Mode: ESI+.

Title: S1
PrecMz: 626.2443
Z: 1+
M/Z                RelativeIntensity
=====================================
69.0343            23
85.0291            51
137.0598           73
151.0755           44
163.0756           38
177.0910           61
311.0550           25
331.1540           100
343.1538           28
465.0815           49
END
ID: Ion C29H40NO14+, likely [M+NH4]+ of C29H36O14; structure open. Collision energy 27.5.
Fragment ions: 69.0343 C4H5O+; 85.0291 C4H5O2+; 137.0598 C8H9O2+; 151.0755 C9H11O2+; 163.0756 C10H11O2+; 177.0910 C11H13O2+; 311.0550 C17H11O6+; 331.1540 C19H23O5+; 343.1538 C20H23O5+
Chance of each structure for C29H36O14 [M+NH4]+: COc1cc(C2Oc3c(OC)cc(CCCO)cc3C2COC2OC(COC(=O)CC(=O)O)C(O)C(O)C2O)ccc1O (in silico) 0.18; other 0.82

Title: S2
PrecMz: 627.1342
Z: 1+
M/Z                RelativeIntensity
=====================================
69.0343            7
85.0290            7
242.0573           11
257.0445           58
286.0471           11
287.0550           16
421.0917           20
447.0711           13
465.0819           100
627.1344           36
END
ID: Ion C30H27O15+, likely [M+H]+ of C30H26O15; structure open. Class: Flavonoids. Collision energy 27.5.
Fragment ions: 69.0343 C4H5O+; 85.0290 C4H5O2+; 242.0573 C14H10O4+•; 257.0445 C14H9O5+; 286.0471 C15H10O6+•; 287.0550 C15H11O6+; 421.0917 C23H17O8+; 447.0711 C24H15O9+; 465.0819 C24H17O10+; 627.1344 C30H27O15+ (precursor)

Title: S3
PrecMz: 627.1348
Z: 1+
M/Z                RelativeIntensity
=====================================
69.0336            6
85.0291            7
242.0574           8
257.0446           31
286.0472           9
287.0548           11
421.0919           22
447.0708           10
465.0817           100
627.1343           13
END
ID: Ion C30H27O15+, likely [M+H]+ of C30H26O15; structure open. Class: Flavonoids. Collision energy 27.5.
Fragment ions: 69.0336 C4H5O+; 85.0291 C4H5O2+; 257.0446 C14H9O5+; 287.0548 C15H11O6+; 421.0919 C23H17O8+; 447.0708 C24H15O9+; 465.0817 C24H17O10+; 627.1343 C30H27O15+ (precursor)

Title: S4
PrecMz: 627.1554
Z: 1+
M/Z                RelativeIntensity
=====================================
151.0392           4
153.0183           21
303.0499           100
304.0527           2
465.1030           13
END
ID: [M+H]+ of C27H30O17: Quercetin 3-O-sophoroside, O=c1c(OC2OC(CO)C(O)C(O)C2OC2OC(CO)C(O)C(O)C2O)c(-c2ccc(O)c(O)c2)oc2cc(O)cc(O)c12, or an isomer much like it. Class: Flavonoids. Collision energy 27.5.
Fragment ions: 151.0392 C8H7O3+; 153.0183 C7H5O4+; 303.0499 C15H11O7+; 465.1030 C21H21O12+
Chance of each structure for C27H30O17 [M+H]+: q-Gal-glu, O=c1c(OC2OC(CO)C(O)C(O)C2O)c(-c2ccc(O)c(O)c2)oc2cc(OC3OC(CO)C(O)C(O)C3O)cc(O)c12 0.24; Quercetin 3-gentiobioside, O=c1c(OC2OC(COC3OC(CO)C(O)C(O)C3O)C(O)C(O)C2O)c(-c2ccc(O)c(O)c2)oc2cc(O)cc(O)c12 0.07; Quercetin 3-O-sophoroside, O=c1c(OC2OC(CO)C(O)C(O)C2OC2OC(CO)C(O)C(O)C2O)c(-c2ccc(O)c(O)c2)oc2cc(O)cc(O)c12 0.07; Quercetin-3,4'-O-di-beta-glucoside, O=c1c(OC2OC(CO)C(O)C(O)C2O)c(-c2ccc(OC3OC(CO)C(O)C(O)C3O)c(O)c2)oc2cc(O)cc(O)c12 0.04; Quercetin 3-beta-laminaribioside, O=c1c(OC2OC(CO)C(O)C(OC3OC(CO)C(O)C(O)C3O)C2O)c(-c2ccc(O)c(O)c2)oc2cc(O)cc(O)c12 0.04; other 0.54

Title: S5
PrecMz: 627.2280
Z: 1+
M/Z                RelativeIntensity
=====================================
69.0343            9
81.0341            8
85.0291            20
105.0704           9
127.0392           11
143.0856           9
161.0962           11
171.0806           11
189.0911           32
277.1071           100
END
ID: Ion C29H39O15+, likely [M+H]+ of C29H38O15; structure open. Collision energy 27.5.
Fragment ions: 69.0343 C4H5O+; 81.0341 C5H5O+; 85.0291 C4H5O2+; 105.0704 C8H9+; 127.0392 C6H7O3+; 143.0856 C11H11+; 161.0962 C11H13O+; 171.0806 C12H11O+; 189.0911 C12H13O2+; 277.1071 C15H17O5+

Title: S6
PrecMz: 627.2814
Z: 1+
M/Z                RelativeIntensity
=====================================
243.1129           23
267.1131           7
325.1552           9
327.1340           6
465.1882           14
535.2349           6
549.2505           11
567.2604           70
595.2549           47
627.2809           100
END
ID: Ion C35H39N4O7+, likely [M+H]+ of C35H38N4O7; structure open. Class: Tetrapyrroles and derivatives. Collision energy 27.5.
Fragment ions: 243.1129 C14H15N2O2+; 267.1131 C16H15N2O2+; 325.1552 C19H21N2O3+; 327.1340 C18H19N2O4+; 535.2349 C32H31N4O4+ (loss of C3H8O3); 549.2505 C33H33N4O4+ (loss of C2H6O3); 567.2604 C33H35N4O5+ (loss of C2H4O2); 595.2549 C34H35N4O6+ (loss of CH4O); 627.2809 C35H39N4O7+ (precursor)
Chance of each structure for C35H38N4O7 [M+H]+: C=CC1=C(C)C(=CC2=NC(=C3c4[nH]c(Cc5[nH]c(C=O)c(C)c5CC)c(C)c4C(=O)C3C(=O)OC)C(CCC(=O)O)C2C)NC1=O 0.11; other 0.89

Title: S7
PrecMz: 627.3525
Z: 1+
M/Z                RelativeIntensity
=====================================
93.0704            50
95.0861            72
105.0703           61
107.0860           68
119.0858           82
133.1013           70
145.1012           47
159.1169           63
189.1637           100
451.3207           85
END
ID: Composition C36H51O9+; not identified further. Collision energy 27.5.
Fragment ions: 93.0704 C7H9+; 95.0861 C7H11+; 105.0703 C8H9+; 107.0860 C8H11+; 119.0858 C9H11+; 133.1013 C10H13+; 145.1012 C11H13+; 159.1169 C12H15+; 189.1637 C14H21+; 451.3207 C30H43O3+

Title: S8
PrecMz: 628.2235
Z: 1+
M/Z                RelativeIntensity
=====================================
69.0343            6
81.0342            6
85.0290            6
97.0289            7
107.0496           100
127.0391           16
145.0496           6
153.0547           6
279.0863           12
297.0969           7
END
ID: Ion C28H38NO15+, likely [M+NH4]+ of C28H34O15; structure open. Class: Organooxygen compounds. Collision energy 27.5.
Fragment ions: 69.0343 C4H5O+; 81.0342 C5H5O+; 85.0290 C4H5O2+; 97.0289 C5H5O2+; 107.0496 C7H7O+; 127.0391 C6H7O3+; 145.0496 C6H9O4+; 153.0547 C8H9O3+; 279.0863 C14H15O6+; 297.0969 C14H17O7+

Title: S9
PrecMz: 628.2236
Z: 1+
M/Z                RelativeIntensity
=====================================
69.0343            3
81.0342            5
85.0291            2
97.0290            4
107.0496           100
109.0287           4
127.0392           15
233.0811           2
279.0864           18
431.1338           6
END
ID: Ion C28H38NO15+, likely [M+NH4]+ of C28H34O15; structure open. Class: Organooxygen compounds. Collision energy 27.5.
Fragment ions: 81.0342 C5H5O+; 107.0496 C7H7O+; 127.0392 C6H7O3+; 279.0864 C14H15O6+; 431.1338 C22H23O9+

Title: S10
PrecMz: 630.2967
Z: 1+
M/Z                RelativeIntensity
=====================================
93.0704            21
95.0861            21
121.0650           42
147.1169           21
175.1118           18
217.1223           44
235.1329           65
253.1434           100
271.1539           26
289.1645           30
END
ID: Ion C26H48NO16+, likely [M+NH4]+ of C26H44O16; structure open. Collision energy 27.5.
Fragment ions: 93.0704 C7H9+; 95.0861 C7H11+; 121.0650 C8H9O+; 147.1169 C11H15+; 175.1118 C12H15O+; 217.1223 C14H17O2+; 235.1329 C14H19O3+; 253.1434 C14H21O4+; 271.1539 C14H23O5+; 289.1645 C14H25O6+
Chance of each structure for C26H44O16 [M+NH4]+: CC(CC=CCC(C)C(CC(=O)O)OC1OC(CO)C(O)C(O)C1O)C(CC(=O)O)OC1OC(CO)C(O)C(O)C1O 0.17; other 0.83

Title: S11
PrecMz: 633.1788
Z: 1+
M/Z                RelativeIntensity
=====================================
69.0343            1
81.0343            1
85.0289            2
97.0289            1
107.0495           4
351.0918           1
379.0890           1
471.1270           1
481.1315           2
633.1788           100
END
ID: Ion C28H34NaO15+, likely [M+Na]+ of C28H34O15; structure open. Class: Organooxygen compounds. Collision energy 27.5.
Fragment ions: 69.0343 C4H5O+; 81.0343 C5H5O+; 85.0289 C4H5O2+; 97.0289 C5H5O2+; 107.0495 C7H7O+; 379.0890 C14H19O12+; 471.1270 C22H24NaO10+; 481.1315 C20H26NaO12+; 633.1788 C28H34NaO15+ (precursor)

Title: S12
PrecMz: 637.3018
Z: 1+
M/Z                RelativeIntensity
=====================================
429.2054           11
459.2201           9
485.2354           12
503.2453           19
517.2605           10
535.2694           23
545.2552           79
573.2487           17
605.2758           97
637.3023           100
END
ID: Ion C37H41N4O6+, likely [M+H]+ of C37H40N4O6; structure open. Class: Tetrapyrroles and derivatives. Collision energy 27.5.
Fragment ions: 429.2054 C26H27N3O3+•; 485.2354 C32H29N4O+; 535.2694 C30H37N3O6+•; 545.2552 C34H33N4O3+ (loss of C3H8O3); 605.2758 C36H37N4O5+ (loss of CH4O); 637.3023 C37H41N4O6+ (precursor)
Chance of each structure for C37H40N4O6 [M+H]+: C=Cc1c(C)c2cc3[nH]c(cc4nc(c(CC(=O)OC)c5nc(cc1[nH]2)C(C)=C5C(=O)OC)C(CCC(=O)OC)C4C)c(C)c3C=C 0.23; other 0.77

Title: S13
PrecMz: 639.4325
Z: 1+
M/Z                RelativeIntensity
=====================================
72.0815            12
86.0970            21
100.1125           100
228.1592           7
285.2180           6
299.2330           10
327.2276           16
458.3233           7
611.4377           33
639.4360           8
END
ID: Ion C33H59N4O8+, likely [M+H]+ of C33H58N4O8; structure open. Class: Peptidomimetics. Collision energy 27.5.
Fragment ions: 72.0815 C4H10N+; 86.0970 C5H12N+; 100.1125 C6H14N+; 228.1592 C12H22NO3+; 285.2180 C15H29N2O3+; 299.2330 C16H31N2O3+; 458.3233 C23H44N3O6+; 611.4377 C32H59N4O7+ (loss of CO); 639.4360 C33H59N4O8+ (precursor)
Chance of each structure for C33H58N4O8 [M+H]+: Sporidesmolide-I, CC(C)CC1N=C(O)C(C(C)C)N=C(O)C(C(C)C)OC(=O)C(CC(C)C)N(C)C(=O)C(C(C)C)N=C(O)C(C(C)C)OC1=O 0.30; CC(C)CC1NC(=O)C(C(C)C)NC(=O)CC(C)COC(=O)C(CC(C)C)N(C)C(=O)C(C(C)C)NC(=O)C(C(C)C)OC1=O 0.15; other 0.55

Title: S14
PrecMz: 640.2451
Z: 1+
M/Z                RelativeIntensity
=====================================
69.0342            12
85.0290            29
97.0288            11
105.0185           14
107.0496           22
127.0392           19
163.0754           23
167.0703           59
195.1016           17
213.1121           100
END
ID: Ion C26H42NO17+, likely [M+NH4]+ of C26H38O17; structure open. Collision energy 27.5.
Fragment ions: 69.0342 C4H5O+; 85.0290 C4H5O2+; 97.0288 C5H5O2+; 105.0185 C3H5O4+; 107.0496 C7H7O+; 127.0392 C6H7O3+; 163.0754 C10H11O2+; 167.0703 C9H11O3+; 195.1016 C11H15O3+; 213.1121 C11H17O4+

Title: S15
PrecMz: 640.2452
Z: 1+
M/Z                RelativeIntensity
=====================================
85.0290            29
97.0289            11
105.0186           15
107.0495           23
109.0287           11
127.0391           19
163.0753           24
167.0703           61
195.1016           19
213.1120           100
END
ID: Ion C26H42NO17+, likely [M+NH4]+ of C26H38O17; structure open. Collision energy 27.5.
Fragment ions: 85.0290 C4H5O2+; 97.0289 C5H5O2+; 105.0186 C3H5O4+; 107.0495 C7H7O+; 109.0287 C6H5O2+; 127.0391 C6H7O3+; 163.0753 C10H11O2+; 167.0703 C9H11O3+; 195.1016 C11H15O3+; 213.1120 C11H17O4+

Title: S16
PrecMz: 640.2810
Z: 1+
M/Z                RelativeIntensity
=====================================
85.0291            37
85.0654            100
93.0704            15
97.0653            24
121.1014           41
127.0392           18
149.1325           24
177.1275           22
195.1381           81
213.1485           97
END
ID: Tentative composition C27H46NO16+. Collision energy 27.5.
Fragment ions: 85.0291 C4H5O2+; 85.0654 C5H9O+; 93.0704 C7H9+; 97.0653 C6H9O+; 121.1014 C9H13+; 127.0392 C6H7O3+; 149.1325 C11H17+; 177.1275 C12H17O+; 195.1381 C12H19O2+; 213.1485 C12H21O3+

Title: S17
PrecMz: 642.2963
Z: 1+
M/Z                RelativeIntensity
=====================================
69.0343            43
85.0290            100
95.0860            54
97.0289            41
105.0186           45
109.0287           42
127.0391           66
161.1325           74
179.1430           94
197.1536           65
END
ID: Ion C27H48NO16+, likely [M+NH4]+ of C27H44O16; structure open. Collision energy 27.5.
Fragment ions: 69.0343 C4H5O+; 85.0290 C4H5O2+; 95.0860 C7H11+; 97.0289 C5H5O2+; 105.0186 C3H5O4+; 109.0287 C6H5O2+; 127.0391 C6H7O3+; 161.1325 C12H17+; 179.1430 C12H19O+; 197.1536 C12H21O2+

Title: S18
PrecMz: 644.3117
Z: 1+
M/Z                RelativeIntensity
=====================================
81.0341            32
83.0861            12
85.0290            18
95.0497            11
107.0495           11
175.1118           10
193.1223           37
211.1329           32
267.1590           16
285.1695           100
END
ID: Ion C27H50NO16+, likely [M+NH4]+ of C27H46O16; structure open. Collision energy 27.5.
Fragment ions: 81.0341 C5H5O+; 83.0861 C6H11+; 85.0290 C4H5O2+; 95.0497 C6H7O+; 107.0495 C7H7O+; 175.1118 C12H15O+; 193.1223 C12H17O2+; 211.1329 C12H19O3+; 267.1590 C15H23O4+; 285.1695 C15H25O5+

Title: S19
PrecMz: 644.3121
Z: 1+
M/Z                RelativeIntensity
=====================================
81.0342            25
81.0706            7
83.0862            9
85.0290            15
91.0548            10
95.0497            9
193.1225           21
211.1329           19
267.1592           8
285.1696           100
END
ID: Ion C27H50NO16+, likely [M+NH4]+ of C27H46O16; structure open. Collision energy 27.5.
Fragment ions: 81.0342 C5H5O+; 81.0706 C6H9+; 83.0862 C6H11+; 85.0290 C4H5O2+; 91.0548 C7H7+; 95.0497 C6H7O+; 193.1225 C12H17O2+; 211.1329 C12H19O3+; 267.1592 C15H23O4+; 285.1696 C15H25O5+

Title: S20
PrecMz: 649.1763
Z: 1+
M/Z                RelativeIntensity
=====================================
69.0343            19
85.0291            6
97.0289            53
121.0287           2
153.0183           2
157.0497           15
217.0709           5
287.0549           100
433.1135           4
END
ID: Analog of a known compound (CC(=O)OC1C(C)OC(Oc2c(-c3ccc(O)cc3)oc3cc(OC4OC(C)C(O)C(O)C4O)cc(O)c3c2=O)C(O)C1O); mass difference +27.9949, +CO. That gives C30H32O16 ([M+H]+). Treat the relationship as a lead only. Collision energy 27.5.
Fragment ions: 69.0343 C4H5O+; 85.0291 C4H5O2+; 97.0289 C5H5O2+; 121.0287 C7H5O2+; 153.0183 C7H5O4+; 157.0497 C7H9O4+; 217.0709 C9H13O6+; 287.0549 C15H11O6+; 433.1135 C21H21O10+

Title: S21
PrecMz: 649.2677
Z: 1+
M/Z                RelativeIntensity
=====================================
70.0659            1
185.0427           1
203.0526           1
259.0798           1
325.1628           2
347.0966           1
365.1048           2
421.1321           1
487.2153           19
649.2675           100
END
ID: Ion C27H46NaO16+, likely [M+Na]+ of C27H46O16; structure open. Collision energy 27.5.
Fragment ions: 203.0526 C6H12NaO6+; 259.0798 C9H16NaO7+; 325.1628 C15H26NaO6+; 347.0966 C12H20NaO10+; 421.1321 C15H26NaO12+; 487.2153 C21H36NaO11+; 649.2675 C27H46NaO16+ (precursor)

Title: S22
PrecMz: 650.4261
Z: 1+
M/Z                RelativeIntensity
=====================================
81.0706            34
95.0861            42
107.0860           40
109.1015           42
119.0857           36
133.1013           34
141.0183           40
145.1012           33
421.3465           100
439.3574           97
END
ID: Ion C36H60NO9+, likely [M+NH4]+ of C36H56O9; structure open. Collision energy 27.5.
Fragment ions: 81.0706 C6H9+; 95.0861 C7H11+; 107.0860 C8H11+; 109.1015 C8H13+; 119.0857 C9H11+; 133.1013 C10H13+; 141.0183 C6H5O4+; 145.1012 C11H13+; 421.3465 C30H45O+; 439.3574 C30H47O2+

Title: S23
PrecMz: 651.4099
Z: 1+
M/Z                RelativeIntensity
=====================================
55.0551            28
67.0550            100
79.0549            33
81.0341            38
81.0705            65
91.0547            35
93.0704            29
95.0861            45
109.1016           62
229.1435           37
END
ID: Composition C36H59O10+; not identified further. Collision energy 27.5.
Fragment ions: 55.0551 C4H7+; 67.0550 C5H7+; 79.0549 C6H7+; 81.0341 C5H5O+; 81.0705 C6H9+; 91.0547 C7H7+; 93.0704 C7H9+; 95.0861 C7H11+; 109.1016 C8H13+; 229.1435 C12H21O4+

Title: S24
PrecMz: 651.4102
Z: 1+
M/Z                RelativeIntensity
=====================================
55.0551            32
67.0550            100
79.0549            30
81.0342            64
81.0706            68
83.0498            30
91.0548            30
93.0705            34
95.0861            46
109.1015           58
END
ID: Composition C36H59O10+; not identified further. Collision energy 27.5.
Fragment ions: 55.0551 C4H7+; 67.0550 C5H7+; 79.0549 C6H7+; 81.0342 C5H5O+; 81.0706 C6H9+; 83.0498 C5H7O+; 91.0548 C7H7+; 93.0705 C7H9+; 95.0861 C7H11+; 109.1015 C8H13+

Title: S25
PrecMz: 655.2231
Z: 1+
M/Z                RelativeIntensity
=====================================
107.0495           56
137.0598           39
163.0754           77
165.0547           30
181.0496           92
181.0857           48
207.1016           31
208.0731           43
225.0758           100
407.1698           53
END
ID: Ion C30H39O16+, likely [M+H]+ of C30H38O16; structure open. Class: Lignan glycosides. Collision energy 27.5.
Fragment ions: 107.0495 C7H7O+; 137.0598 C8H9O2+; 163.0754 C10H11O2+; 165.0547 C9H9O3+; 181.0496 C9H9O4+; 181.0857 C10H13O3+; 207.1016 C12H15O3+; 208.0731 C11H12O4+•; 225.0758 C11H13O5+; 407.1698 C21H27O8+

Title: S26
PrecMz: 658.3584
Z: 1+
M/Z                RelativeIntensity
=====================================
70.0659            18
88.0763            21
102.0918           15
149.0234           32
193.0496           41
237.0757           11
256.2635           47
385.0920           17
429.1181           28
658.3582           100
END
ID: The ion is best explained as C36H52NO10+. Collision energy 27.5.
Fragment ions: 70.0659 C4H8N+; 88.0763 C4H10NO+; 102.0918 C5H12NO+; 149.0234 C8H5O3+; 193.0496 C10H9O4+; 237.0757 C12H13O5+; 256.2635 C16H34NO+; 385.0920 C20H17O8+; 429.1181 C22H21O9+; 658.3582 C36H52NO10+ (precursor)

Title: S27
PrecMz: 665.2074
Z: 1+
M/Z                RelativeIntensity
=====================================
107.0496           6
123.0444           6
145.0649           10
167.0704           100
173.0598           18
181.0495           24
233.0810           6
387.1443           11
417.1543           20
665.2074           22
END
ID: Ion C31H37O16+, likely [M+H]+ of C31H36O16; structure open. Class: Lignan glycosides. Collision energy 27.5.
Fragment ions: 107.0496 C7H7O+; 123.0444 C7H7O2+; 145.0649 C10H9O+; 167.0704 C9H11O3+; 173.0598 C11H9O2+; 181.0495 C9H9O4+; 233.0810 C13H13O4+; 387.1443 C21H23O7+; 417.1543 C22H25O8+; 665.2074 C31H37O16+ (precursor)

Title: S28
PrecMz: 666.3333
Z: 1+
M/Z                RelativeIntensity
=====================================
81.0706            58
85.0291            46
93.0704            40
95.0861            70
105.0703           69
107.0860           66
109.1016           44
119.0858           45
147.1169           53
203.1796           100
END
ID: Ion C30H52NO15+, likely [M+NH4]+ of C30H48O15; structure open. Collision energy 27.5.
Fragment ions: 81.0706 C6H9+; 85.0291 C4H5O2+; 93.0704 C7H9+; 95.0861 C7H11+; 105.0703 C8H9+; 107.0860 C8H11+; 109.1016 C8H13+; 119.0858 C9H11+; 147.1169 C11H15+; 203.1796 C15H23+

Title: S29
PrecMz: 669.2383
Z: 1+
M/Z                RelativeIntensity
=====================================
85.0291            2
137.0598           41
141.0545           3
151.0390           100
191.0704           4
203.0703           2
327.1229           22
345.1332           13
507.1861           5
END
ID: Ion C31H41O16+, likely [M+H]+ of C31H40O16; structure open. Class: Lignan glycosides. Collision energy 27.5.
Fragment ions: 137.0598 C8H9O2+; 151.0390 C8H7O3+; 191.0704 C11H11O3+; 327.1229 C19H19O5+; 345.1332 C19H21O6+; 507.1861 C25H31O11+
Chance of each structure for C31H40O16 [M+H]+: COc1cc(CC2C(=O)OCC2c2ccc(OC3OC(CO)C(O)C(O)C3O)c(OC)c2)ccc1OC1OC(CO)C(O)C(O)C1O 0.07; COc1cc(C(=O)C2COC(c3ccc(OC4OC(CO)C(O)C(O)C4O)cc3)C2CO)ccc1OC1OC(CO)C(O)C(O)C1O (in silico) 0.04; other 0.89

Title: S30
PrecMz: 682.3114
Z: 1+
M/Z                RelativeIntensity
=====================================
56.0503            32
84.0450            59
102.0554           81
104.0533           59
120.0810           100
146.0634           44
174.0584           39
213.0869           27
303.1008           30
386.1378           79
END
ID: Ion C31H48N5O10S+, likely [M+H]+ of C31H47N5O10S; structure open. Class: Carboxylic acids and derivatives. Collision energy 27.5.
Fragment ions: 56.0503 C3H6N+; 84.0450 C4H6NO+; 102.0554 C4H8NO2+; 104.0533 C4H10NS+; 120.0810 C8H10N+; 146.0634 C6H12NOS+; 174.0584 C7H12NO2S+; 213.0869 C9H13N2O4+; 386.1378 C16H24N3O6S+

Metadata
Study organism: Taraxacum mongolicum
MS platform: Q Exactive
Title: Reference metabolome of Taraxacum mongolicum, several tissues, redundant spectra removed
